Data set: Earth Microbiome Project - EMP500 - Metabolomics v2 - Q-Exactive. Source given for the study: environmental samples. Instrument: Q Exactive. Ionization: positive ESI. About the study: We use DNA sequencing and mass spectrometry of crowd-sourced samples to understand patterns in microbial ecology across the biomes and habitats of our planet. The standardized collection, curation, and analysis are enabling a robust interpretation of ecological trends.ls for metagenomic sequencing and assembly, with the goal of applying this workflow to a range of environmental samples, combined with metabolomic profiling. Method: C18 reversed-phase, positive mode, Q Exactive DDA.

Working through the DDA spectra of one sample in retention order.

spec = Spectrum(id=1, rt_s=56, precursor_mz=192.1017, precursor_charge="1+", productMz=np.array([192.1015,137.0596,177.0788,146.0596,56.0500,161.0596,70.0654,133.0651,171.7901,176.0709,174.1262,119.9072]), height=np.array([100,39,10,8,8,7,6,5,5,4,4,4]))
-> Composition C11H14NO2+; not identified further. Estimated probability 0.96.
Peak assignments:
m/z 56.0500 C3H6N+
m/z 70.0654 C4H8N+
m/z 133.0651 C9H9O+ (C2H5NO lost)
m/z 137.0596 C8H9O2+ (C3H5N lost)
m/z 146.0596 C9H8NO+ (C2H6O lost)
m/z 161.0596 C10H9O2+ (CH5N lost)
m/z 176.0709 C10H10NO2+ (CH4 lost)
m/z 177.0788 C10H11NO2+•
m/z 192.1015 C11H14NO2+ (precursor)

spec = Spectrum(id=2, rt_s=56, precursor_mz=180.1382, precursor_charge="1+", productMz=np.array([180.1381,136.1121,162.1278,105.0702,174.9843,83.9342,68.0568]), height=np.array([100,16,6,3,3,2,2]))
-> Composition C11H18NO+; not identified further. Estimated probability 0.99.
Peak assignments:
m/z 105.0702 C8H9+ (C3H9NO lost)
m/z 136.1121 C9H14N+ (C2H4O lost)
m/z 162.1278 C11H16N+ (H2O lost)
m/z 180.1381 C11H18NO+ (precursor)

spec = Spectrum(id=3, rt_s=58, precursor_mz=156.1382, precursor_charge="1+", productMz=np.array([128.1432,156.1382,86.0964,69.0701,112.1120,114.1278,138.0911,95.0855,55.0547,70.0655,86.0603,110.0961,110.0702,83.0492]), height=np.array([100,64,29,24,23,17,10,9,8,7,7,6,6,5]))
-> Composition C9H18NO+; not identified further. Estimated probability 0.99.
Peak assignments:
m/z 55.0547 C4H7+
m/z 69.0701 C5H9+ (C4H9NO lost)
m/z 70.0655 C4H8N+ (C5H10O lost)
m/z 83.0492 C5H7O+ (C4H11N lost)
m/z 86.0603 C4H8NO+ (C5H10 lost)
m/z 86.0964 C5H12N+ (C4H6O lost)
m/z 95.0855 C7H11+ (C2H7NO lost)
m/z 110.0961 C7H12N+ (C2H6O lost)
m/z 112.1120 C7H14N+ (C2H4O lost)
m/z 114.1278 C7H16N+ (C2H2O lost)
m/z 128.1432 C8H18N+ (CO lost)
m/z 156.1382 C9H18NO+ (precursor)
